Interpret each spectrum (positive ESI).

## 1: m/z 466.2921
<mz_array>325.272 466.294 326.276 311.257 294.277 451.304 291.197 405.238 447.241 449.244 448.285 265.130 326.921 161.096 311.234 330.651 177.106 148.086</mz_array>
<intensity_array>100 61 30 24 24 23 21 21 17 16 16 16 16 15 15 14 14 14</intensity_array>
<assignment>"C20H37O3+ loss of C2H8NO4P" "C22H45NO7P+ (precursor)" "" "C19H35O3+ loss of C3H10NO4P" "" "" "" "C20H38O6P+ loss of C2H7NO" "" "" "C22H43NO6P+ loss of H2O" "" "" "C11H13O+" "C15H36O4P+ loss of C7H9NO3" "" "" ""</assignment>
Interpretation: Lipid: LPE 17:1 (C22H44NO7P, [M+H]+). Double-bond position and branching are not determined. It comes off at 352 s.

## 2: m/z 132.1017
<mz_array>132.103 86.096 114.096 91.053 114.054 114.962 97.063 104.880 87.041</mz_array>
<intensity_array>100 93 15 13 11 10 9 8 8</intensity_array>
<assignment>"C6H14NO2+ (precursor)" "C5H12N+ loss of CH2O2" "" "" "" "" "" "" ""</assignment>
Interpretation: C6H14NO2+; most likely C6H13NO2 as [M+H]+. No structure assigned. Estimated probability 0.97. It comes off at 354 s.
Possible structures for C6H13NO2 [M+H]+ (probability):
Leucine, CC(C)CC(N)C(=O)O 0.11
other 0.89

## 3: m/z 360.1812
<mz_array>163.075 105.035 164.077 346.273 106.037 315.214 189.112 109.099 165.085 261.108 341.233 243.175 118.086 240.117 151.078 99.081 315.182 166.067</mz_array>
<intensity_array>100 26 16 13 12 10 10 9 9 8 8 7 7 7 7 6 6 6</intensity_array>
<assignment>"C10H11O2+ loss of C10H15NO3" "" "" "" "" "" "C9H17O4+ loss of C11H9NO" "" "" "" "" "C17H23O+ loss of C3H3NO4" "C5H12NO2+" "" "" "C6H11O+" "" ""</assignment>
Interpretation: The ion is C20H26NO5+. Estimated probability 0.96. It comes off at 298 s.

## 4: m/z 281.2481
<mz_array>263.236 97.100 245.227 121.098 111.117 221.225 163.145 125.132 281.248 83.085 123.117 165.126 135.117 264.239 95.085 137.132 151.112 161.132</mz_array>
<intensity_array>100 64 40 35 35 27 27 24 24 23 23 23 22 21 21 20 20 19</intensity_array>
<assignment>"C18H31O+ loss of H2O" "C7H13+ loss of C11H20O2" "C18H29+ loss of 2 H2O" "" "C8H15+ loss of C10H18O2" "" "" "C9H17+ loss of C9H16O2" "C18H33O2+ (precursor)" "C6H11+ loss of C12H22O2" "C9H15+ loss of C9H18O2" "" "C10H15+ loss of C8H18O2" "" "C7H11+ loss of C11H22O2" "C10H17+ loss of C8H16O2" "C10H15O+ loss of C8H18O" ""</assignment>
Interpretation: The ion is C18H33O2+. Likely class: Fatty Acyls. Estimated probability 1.00. It comes off at 376 s.

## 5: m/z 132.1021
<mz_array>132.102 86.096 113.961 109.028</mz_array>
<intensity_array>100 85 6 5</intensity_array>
<assignment>"C6H14NO2+ (precursor)" "C5H12N+ loss of CH2O2" "" ""</assignment>
Interpretation: C6H14NO2+; most likely C6H13NO2 as [M+H]+. No structure assigned. Likely class: Carboxylic acids and derivatives. Estimated probability 0.95. It comes off at 270 s.
Possible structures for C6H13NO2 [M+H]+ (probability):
Isoleucine, CCC(C)C(N)C(=O)O 0.26
Leucine, CC(C)CC(N)C(=O)O 0.05
other 0.69

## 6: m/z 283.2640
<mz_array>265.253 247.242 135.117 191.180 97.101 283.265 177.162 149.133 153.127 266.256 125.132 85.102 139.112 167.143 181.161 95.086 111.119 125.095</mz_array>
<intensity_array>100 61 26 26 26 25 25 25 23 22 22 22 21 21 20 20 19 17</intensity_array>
<assignment>"C18H33O+ loss of H2O" "C18H31+ loss of 2 H2O" "C10H15+ loss of C8H20O2" "" "C7H13+ loss of C11H22O2" "C18H35O2+ (precursor)" "" "C11H17+ loss of C7H18O2" "C10H17O+ loss of C8H18O" "" "C9H17+ loss of C9H18O2" "C6H13+ loss of C12H22O2" "C9H15O+ loss of C9H20O" "C11H19O+ loss of C7H16O" "" "C7H11+ loss of C11H24O2" "" "C8H13O+ loss of C10H22O"</assignment>
Interpretation: The ion is C18H35O2+. Estimated probability 1.00. It comes off at 470 s.

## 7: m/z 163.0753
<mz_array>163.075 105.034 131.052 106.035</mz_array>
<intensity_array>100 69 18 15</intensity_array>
<assignment>"C10H11O2+ (precursor)" "C7H5O+ loss of C3H6O" "" ""</assignment>
Interpretation: The ion is C10H11O2+. May be an in-source fragment. Estimated probability 1.00. It comes off at 438 s.

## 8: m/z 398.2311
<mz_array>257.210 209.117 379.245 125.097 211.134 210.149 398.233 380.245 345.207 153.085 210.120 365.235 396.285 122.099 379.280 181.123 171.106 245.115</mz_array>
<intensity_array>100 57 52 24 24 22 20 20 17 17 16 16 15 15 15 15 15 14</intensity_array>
<assignment>"C15H29O3+ loss of C2H8NO4P" "C12H17O3+ loss of C5H20NO4P" "" "" "C12H19O3+ loss of C5H18NO4P" "C12H20NO2+ loss of C5H17O5P" "C17H37NO7P+ (precursor)" "" "" "" "" "" "" "" "" "C11H17O2+" "" "C8H22O6P+ loss of C9H15NO"</assignment>
Interpretation: Lipid: LPE 12:0 (C17H36NO7P, [M+H]+). It comes off at 285 s.

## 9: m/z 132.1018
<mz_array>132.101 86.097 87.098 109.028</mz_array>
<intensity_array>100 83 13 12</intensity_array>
<assignment>"C6H14NO2+ (precursor)" "C5H12N+ loss of CH2O2" "" ""</assignment>
Interpretation: C6H14NO2+; most likely C6H13NO2 as [M+H]+. No structure assigned. Likely class: Carboxylic acids and derivatives. Estimated probability 0.91. It comes off at 340 s.
Possible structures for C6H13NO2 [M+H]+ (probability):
Isoleucine, CCC(C)C(N)C(=O)O 0.26
Leucine, CC(C)CC(N)C(=O)O 0.04
other 0.70

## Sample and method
Sample origin: Homo sapiens
Acquired on: maXis
Preparation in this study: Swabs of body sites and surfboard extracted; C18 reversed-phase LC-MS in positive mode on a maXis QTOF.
Material: skin swab: Mouth
Method: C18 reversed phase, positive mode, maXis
Study: Surferbiome Ireland
Keywords: surfer, american gut
